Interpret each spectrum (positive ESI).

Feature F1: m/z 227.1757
83.086[5%] "C6H11+"
90.977[4%]
93.070[5%] "C7H9+"
96.081[8%] "C6H10N+"
100.112[98%] "C6H14N+"
107.085[5%] "C8H11+"
114.091[7%] "C6H12NO+"
121.101[6%] "C9H13+"
149.096[4%]
163.076[5%]
163.112[4%]
167.070[6%]
181.086[5%]
181.122[4%] "C11H17O2+"
191.107[4%]
209.117[4%]
209.165[41%] "C12H21N2O+"
227.176[100%] "precursor"
Best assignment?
The ion is C12H23N2O2+. Retention 0.5 min.

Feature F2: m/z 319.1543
107.086[26%] "C8H11+"
119.086[32%] "C9H11+"
145.101[34%] "C11H13+"
157.101[35%] "C12H13+"
159.117[31%] "C12H15+"
171.117[36%] "C13H15+"
185.133[36%] "C14H17+"
199.112[26%] "C14H15O+"
213.128[34%] "C15H17O+"
227.143[32%] "C16H19O+"
245.154[30%] "C16H21O2+"
255.139[46%]
259.133[25%] "C16H19O3+"
273.149[52%] "C17H21O3+"
283.134[30%] "C18H19O3+"
301.144[75%] "C18H21O4+"
301.180[41%]
319.156[100%] "precursor"
Annotation?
The ion is C18H23O5+. Retention 0.3 min.

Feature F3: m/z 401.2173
83.050[9%] "C5H7O+"
101.060[35%] "C5H9O2+"
111.044[66%] "C6H7O2+"
129.055[70%] "C6H9O3+"
147.065[49%] "C6H11O4+"
183.102[35%] "C10H15O3+"
201.112[100%] "C10H17O4+"
255.159[6%] "C14H23O4+"
329.160[4%]
401.218[5%] "precursor"
Identity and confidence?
The ion is C20H33O8+. Likely class: Carboxylic acids and derivatives. Retention 0.4 min.

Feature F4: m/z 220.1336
83.049[1%] "C5H7O+"
84.045[1%] "C4H6NO+"
98.060[1%] "C5H8NO+"
99.044[1%] "C5H7O2+"
110.060[1%] "C6H8NO+"
111.044[2%] "C6H7O2+"
124.076[1%] "C7H10NO+"
125.060[1%] "C7H9O2+"
126.055[1%] "C6H8NO2+"
128.071[2%] "C6H10NO2+"
142.050[1%]
142.086[2%] "C7H12NO2+"
170.081[2%]
174.128[2%] "C12H16N+"
184.097[1%]
202.107[1%]
202.123[3%] "C13H16NO+"
220.133[100%] "precursor"
Annotation?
The ion is C13H18NO2+. Retention 0.8 min.

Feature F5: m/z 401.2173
83.049[10%] "C5H7O+"
101.060[34%] "C5H9O2+"
111.044[60%] "C6H7O2+"
129.055[77%] "C6H9O3+"
147.065[50%] "C6H11O4+"
165.091[3%]
183.102[36%] "C10H15O3+"
201.112[100%] "C10H17O4+"
255.160[7%] "C14H23O4+"
329.160[5%] "C16H25O7+"
401.216[6%] "precursor"
Identity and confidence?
The ion is C20H33O8+. Retention 0.0 min.

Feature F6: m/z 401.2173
83.049[6%] "C5H7O+"
101.060[30%] "C5H9O2+"
111.044[56%] "C6H7O2+"
129.055[69%] "C6H9O3+"
147.065[50%] "C6H11O4+"
183.102[33%] "C10H15O3+"
201.112[100%] "C10H17O4+"
255.159[9%] "C14H23O4+"
329.160[6%] "C16H25O7+"
401.220[7%] "precursor"
Which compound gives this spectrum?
The ion is C20H33O8+. Likely class: Carboxylic acids and derivatives. Retention 0.5 min.

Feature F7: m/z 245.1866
83.086[3%] "C6H11+"
96.081[3%]
100.112[68%] "C6H14N+"
114.091[30%] "C6H12NO+"
117.139[5%] "C6H17N2+"
132.102[9%] "C6H14NO2+"
209.165[17%] "C12H21N2O+"
210.149[3%] "C12H20NO2+"
227.176[13%] "C12H23N2O2+"
228.160[28%] "C12H22NO3+"
245.186[100%] "precursor"
Identity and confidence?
Likely formula C12H24N2O3 ([M+H]+, ion C12H25N2O3+). Retention 0.7 min.
Ranked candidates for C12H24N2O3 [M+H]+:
  6-(6-aminohexylamino)-6-oxohexanoic acid, NCCCCCCNC(=O)CCCCC(=O)O (in silico) 9%
  N-(6-aminohexanoyl)-6-aminohexanoic acid, NCCCCCC(=O)NCCCCCC(=O)O 4%
  something else 87%

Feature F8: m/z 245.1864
80.948[3%]
83.086[3%] "C6H11+"
96.081[3%] "C6H10N+"
100.112[67%] "C6H14N+"
111.044[3%] "C6H7O2+"
111.092[4%] "C6H11N2+"
114.091[31%] "C6H12NO+"
117.139[5%] "C6H17N2+"
126.055[3%] "C6H8NO2+"
132.102[9%] "C6H14NO2+"
138.055[3%]
144.065[3%] "C6H10NO3+"
185.094[3%]
203.103[7%]
209.165[16%] "C12H21N2O+"
227.175[12%] "C12H23N2O2+"
228.160[30%] "C12H22NO3+"
245.187[100%] "precursor"
Annotation?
Likely formula C12H24N2O3 ([M+H]+, ion C12H25N2O3+). Retention 0.8 min.
Ranked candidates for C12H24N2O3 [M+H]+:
  6-(6-aminohexylamino)-6-oxohexanoic acid, NCCCCCCNC(=O)CCCCC(=O)O (in silico) 9%
  N-(6-aminohexanoyl)-6-aminohexanoic acid, NCCCCCC(=O)NCCCCCC(=O)O 4%
  something else 87%

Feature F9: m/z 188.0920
82.065[11%] "C5H8N+"
83.049[26%] "C5H7O+"
84.045[58%] "C4H6NO+"
85.029[12%] "C4H5O2+"
86.060[12%] "C4H8NO+"
100.076[10%] "C5H10NO+"
110.060[22%] "C6H8NO+"
111.044[59%] "C6H7O2+"
114.055[22%] "C5H8NO2+"
126.055[55%] "C6H8NO2+"
128.071[100%] "C6H10NO2+"
129.055[13%] "C6H9O3+"
142.086[21%] "C7H12NO2+"
146.081[22%] "C6H12NO3+"
152.071[12%] "C8H10NO2+"
156.066[9%] "C7H10NO3+"
170.081[35%] "C8H12NO3+"
188.092[39%] "precursor"
Best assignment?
The ion is C8H14NO4+. Likely class: Organooxygen compounds. Retention 0.9 min.

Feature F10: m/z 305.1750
119.086[27%] "C9H11+"
129.018[100%] "C5H5O4+"
145.101[32%] "C11H13+"
157.102[33%] "C12H13+"
159.117[27%] "C12H15+"
171.117[31%] "C13H15+"
185.081[32%] "C9H13O4+"
185.133[26%] "C14H17+"
199.112[28%] "C14H15O+"
203.107[26%] "C13H15O2+"
213.128[30%] "C15H17O+"
231.138[28%] "C15H19O2+"
241.123[28%] "C16H17O2+"
259.133[44%] "C16H19O3+"
259.169[31%] "C17H23O2+"
287.128[44%]
287.164[51%] "C18H23O3+"
305.176[49%] "precursor"
Which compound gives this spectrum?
The ion is C18H25O4+. Retention 0.3 min.

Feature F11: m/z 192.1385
100.076[2%] "C5H10NO+"
118.086[2%]
119.049[28%] "C8H7O+"
128.019[2%]
160.087[1%]
174.128[2%] "C12H16N+"
174.149[1%]
192.138[100%] "precursor"
Annotation?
The ion is C12H18NO+. Likely class: Benzene and substituted derivatives. Retention 0.6 min.

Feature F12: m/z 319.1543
133.102[32%] "C10H13+"
145.102[30%] "C11H13+"
157.101[42%] "C12H13+"
159.117[33%] "C12H15+"
171.117[32%] "C13H15+"
173.096[28%] "C12H13O+"
185.132[30%] "C14H17+"
199.112[30%] "C14H15O+"
213.127[32%] "C15H17O+"
227.143[39%] "C16H19O+"
245.154[38%] "C16H21O2+"
255.138[54%] "C17H19O2+"
259.134[33%] "C16H19O3+"
273.113[35%] "C16H17O4+"
273.149[68%] "C17H21O3+"
301.144[72%] "C18H21O4+"
301.180[30%]
319.155[100%] "precursor"
What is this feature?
The ion is C18H23O5+. Retention 0.2 min.

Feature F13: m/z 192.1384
100.076[5%] "C5H10NO+"
109.065[2%]
119.049[80%] "C8H7O+"
192.138[100%] "precursor"
Annotation?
The ion is C12H18NO+. Likely class: Benzene and substituted derivatives. Retention 0.9 min.

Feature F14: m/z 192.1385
100.076[3%] "C5H10NO+"
119.049[52%] "C8H7O+"
174.091[2%]
174.127[2%]
192.138[100%] "precursor"
What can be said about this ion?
The ion is C12H18NO+. Likely class: Benzene and substituted derivatives. Retention 0.8 min.

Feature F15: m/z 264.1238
134.097[1%] "C9H12N+"
144.066[2%] "C6H10NO3+"
160.112[2%] "C11H14N+"
176.107[1%] "C11H14NO+"
190.087[1%] "C11H12NO2+"
190.122[1%] "C12H16NO+"
200.107[1%] "C13H14NO+"
202.123[2%] "C13H16NO+"
204.102[1%] "C12H14NO2+"
204.139[2%]
218.118[4%] "C13H16NO2+"
218.153[1%]
220.132[2%]
228.103[2%] "C14H14NO2+"
228.139[1%]
246.113[10%] "C14H16NO3+"
246.150[5%]
264.124[100%] "precursor"
What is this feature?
The ion is C14H18NO4+. Retention 0.7 min.

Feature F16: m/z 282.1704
81.070[2%] "C6H9+"
83.086[2%] "C6H11+"
85.029[2%] "C4H5O2+"
97.029[5%] "C5H5O2+"
97.101[2%] "C7H13+"
115.039[3%] "C5H7O3+"
121.101[2%] "C9H13+"
133.050[4%] "C5H9O4+"
135.117[2%] "C10H15+"
219.103[2%]
219.138[2%] "C14H19O2+"
236.128[2%] "C13H18NO3+"
247.133[3%] "C15H19O3+"
264.120[4%]
264.164[3%]
265.115[2%]
265.145[4%] "C15H21O4+"
282.171[100%] "precursor"
Best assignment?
The ion is C15H24NO4+. Retention 0.9 min.

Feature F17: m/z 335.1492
145.101[38%] "C11H13+"
159.117[36%] "C12H15+"
171.117[39%] "C13H15+"
173.096[36%] "C12H13O+"
201.128[30%] "C14H17O+"
215.108[33%]
229.122[46%] "C15H17O2+"
243.138[48%] "C16H19O2+"
257.117[40%] "C16H17O3+"
271.133[58%] "C17H19O3+"
271.169[37%]
289.144[64%] "C17H21O4+"
289.180[35%]
299.128[48%] "C18H19O4+"
299.165[37%]
317.139[82%] "C18H21O5+"
317.176[56%]
335.150[100%] "precursor"
Best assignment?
Likely formula C18H22O6 ([M+H]+, ion C18H23O6+). Retention 0.0 min.

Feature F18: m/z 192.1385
100.076[5%] "C5H10NO+"
109.065[3%]
119.049[81%] "C8H7O+"
192.138[100%] "precursor"
Which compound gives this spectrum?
The ion is C12H18NO+. Retention 1.0 min.

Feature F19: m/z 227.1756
93.070[11%] "C7H9+"
95.086[8%] "C7H11+"
96.081[8%] "C6H10N+"
100.112[100%] "C6H14N+"
107.086[10%] "C8H11+"
121.065[7%] "C8H9O+"
121.101[12%] "C9H13+"
135.081[11%] "C9H11O+"
149.060[7%]
153.091[7%] "C9H13O2+"
163.075[10%]
167.071[9%]
181.086[14%]
181.122[10%] "C11H17O2+"
209.080[7%]
209.116[8%]
209.165[40%] "C12H21N2O+"
227.176[100%] "precursor"
What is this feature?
Ion formula probably C12H23N2O2+. Retention 0.2 min.

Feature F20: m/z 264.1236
86.060[2%] "C4H8NO+"
134.096[1%] "C9H12N+"
144.066[2%] "C6H10NO3+"
160.112[1%] "C11H14N+"
176.107[1%] "C11H14NO+"
190.086[1%] "C11H12NO2+"
190.123[2%] "C12H16NO+"
200.107[1%] "C13H14NO+"
202.123[1%] "C13H16NO+"
204.101[2%] "C12H14NO2+"
204.139[1%]
218.117[3%] "C13H16NO2+"
220.132[2%]
228.105[1%]
246.112[8%] "C14H16NO3+"
246.150[4%]
264.124[100%] "precursor"
Which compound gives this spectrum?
The ion is C14H18NO4+. Retention 0.8 min.

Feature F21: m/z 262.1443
95.049[1%] "C6H7O+"
126.055[1%] "C6H8NO2+"
164.144[1%] "C11H18N+"
167.070[1%] "C9H11O3+"
181.085[1%] "C10H13O3+"
198.128[1%] "C14H16N+"
202.087[1%] "C12H12NO2+"
202.123[1%] "C13H16NO+"
209.081[1%]
212.073[1%]
212.092[1%]
216.103[1%] "C13H14NO2+"
216.139[1%] "C14H18NO+"
218.118[1%] "C13H16NO2+"
227.091[2%]
244.096[1%]
244.134[3%] "C15H18NO2+"
262.144[100%] "precursor"
Identity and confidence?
The ion is C15H20NO3+. Retention 0.8 min.
Ranked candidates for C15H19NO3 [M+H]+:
  Ximoprofen, CC(C(=O)O)c1ccc(C2CCCC(=NO)C2)cc1 15%
  something else 85%

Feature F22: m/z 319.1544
119.086[24%] "C9H11+"
157.101[40%] "C12H13+"
159.117[29%] "C12H15+"
171.117[33%] "C13H15+"
173.096[27%] "C12H13O+"
185.133[29%] "C14H17+"
199.111[34%] "C14H15O+"
213.127[41%] "C15H17O+"
227.143[34%] "C16H19O+"
245.117[27%] "C15H17O3+"
245.153[25%] "C16H21O2+"
255.138[40%] "C17H19O2+"
259.132[34%] "C16H19O3+"
273.149[53%] "C17H21O3+"
283.133[33%] "C18H19O3+"
301.144[59%] "C18H21O4+"
301.180[36%]
319.156[100%] "precursor"
Identity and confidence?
The ion is C18H23O5+. Retention 0.4 min.

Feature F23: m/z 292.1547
96.081[1%] "C6H10N+"
176.143[1%] "C12H18N+"
204.102[1%] "C12H14NO2+"
218.117[1%] "C13H16NO2+"
228.139[1%] "C15H18NO+"
230.118[1%] "C14H16NO2+"
230.154[1%] "C15H20NO+"
232.134[1%]
246.111[1%]
246.150[1%] "C15H20NO2+"
248.166[1%]
257.101[1%]
260.092[1%]
274.108[4%]
274.145[4%] "C16H20NO3+"
274.181[2%]
275.140[1%]
292.155[100%] "precursor"
What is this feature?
The ion is C16H22NO4+. Retention 0.7 min.

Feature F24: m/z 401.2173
83.049[10%] "C5H7O+"
101.060[37%] "C5H9O2+"
111.044[56%] "C6H7O2+"
129.055[74%] "C6H9O3+"
147.065[47%] "C6H11O4+"
183.102[32%] "C10H15O3+"
201.112[100%] "C10H17O4+"
255.160[6%] "C14H23O4+"
329.162[4%]
401.220[5%] "precursor"
Annotation?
The ion is C20H33O8+. Likely class: Carboxylic acids and derivatives. Retention 0.3 min.

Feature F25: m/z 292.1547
84.045[1%] "C4H6NO+"
87.044[1%] "C4H7O2+"
88.039[3%] "C3H6NO2+"
95.049[1%] "C6H7O+"
111.044[2%] "C6H7O2+"
112.076[1%] "C6H10NO+"
126.055[1%] "C6H8NO2+"
130.050[4%] "C5H8NO3+"
130.086[1%] "C6H12NO2+"
192.102[1%] "C11H14NO2+"
229.122[2%] "C15H17O2+"
232.133[1%] "C14H18NO2+"
239.092[1%]
246.152[1%]
274.106[2%]
274.148[2%]
274.182[1%]
292.155[100%] "precursor"
Annotation?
The ion is C16H22NO4+. Retention 0.9 min.

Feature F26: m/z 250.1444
146.096[1%] "C10H12N+"
148.112[1%] "C10H14N+"
160.112[1%] "C11H14N+"
162.091[1%] "C10H12NO+"
176.107[1%] "C11H14NO+"
186.127[1%] "C13H16N+"
188.107[1%] "C12H14NO+"
190.123[2%] "C12H16NO+"
192.102[1%] "C11H14NO2+"
204.102[2%] "C12H14NO2+"
204.138[1%] "C13H18NO+"
206.117[1%] "C12H16NO2+"
214.124[1%]
232.097[4%]
232.134[4%] "C14H18NO2+"
232.152[1%]
232.171[1%]
250.144[100%] "precursor"
Annotation?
The ion is C14H20NO3+. Retention 0.7 min.

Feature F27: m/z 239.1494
84.081[4%]
89.060[100%] "C4H9O2+"
133.086[44%] "C6H13O3+"
151.097[4%]
177.113[4%]
221.099[3%]
221.130[7%]
What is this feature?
Likely formula C10H22O6 ([M+H]+, ion C10H23O6+). Likely class: Organooxygen compounds. Retention 0.8 min.
Ranked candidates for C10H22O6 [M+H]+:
  pentaethylene glycol, OCCOCCOCCOCCOCCO 30%
  something else 70%

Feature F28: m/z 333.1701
145.101[26%] "C11H13+"
157.101[28%] "C12H13+"
171.117[26%] "C13H15+"
185.132[27%] "C14H17+"
199.112[27%] "C14H15O+"
213.127[36%] "C15H17O+"
227.107[27%] "C15H15O2+"
227.144[26%] "C16H19O+"
241.122[30%] "C16H17O2+"
255.139[26%] "C17H19O2+"
269.120[32%]
269.153[42%] "C18H21O2+"
287.129[45%]
287.165[47%] "C18H23O3+"
297.149[36%] "C19H21O3+"
315.123[55%]
315.160[66%] "C19H23O4+"
333.171[100%] "precursor"
What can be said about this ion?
The ion is C19H25O5+. Retention 0.4 min.

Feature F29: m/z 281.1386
105.070[38%] "C8H9+"
107.086[43%] "C8H11+"
119.086[44%] "C9H11+"
121.101[45%] "C9H13+"
133.101[49%] "C10H13+"
147.117[45%] "C11H15+"
161.096[52%] "C11H13O+"
175.112[63%] "C12H15O+"
189.092[42%] "C12H13O2+"
189.127[55%] "C13H17O+"
203.107[47%]
217.123[72%] "C14H17O2+"
221.118[46%]
235.096[40%]
235.132[53%] "C14H19O3+"
263.127[94%] "C15H19O4+"
263.164[39%]
281.141[100%] "precursor"
Which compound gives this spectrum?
Level 3: C15H20O5 | [M+H]+ | CC1C(=O)OC2C1CCC1(C)C(=O)C(=O)C(O)C(C)C21 or isomer. Retention 0.3 min.

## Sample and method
Source given for the study: environmental samples
MS platform: Q Exactive
Study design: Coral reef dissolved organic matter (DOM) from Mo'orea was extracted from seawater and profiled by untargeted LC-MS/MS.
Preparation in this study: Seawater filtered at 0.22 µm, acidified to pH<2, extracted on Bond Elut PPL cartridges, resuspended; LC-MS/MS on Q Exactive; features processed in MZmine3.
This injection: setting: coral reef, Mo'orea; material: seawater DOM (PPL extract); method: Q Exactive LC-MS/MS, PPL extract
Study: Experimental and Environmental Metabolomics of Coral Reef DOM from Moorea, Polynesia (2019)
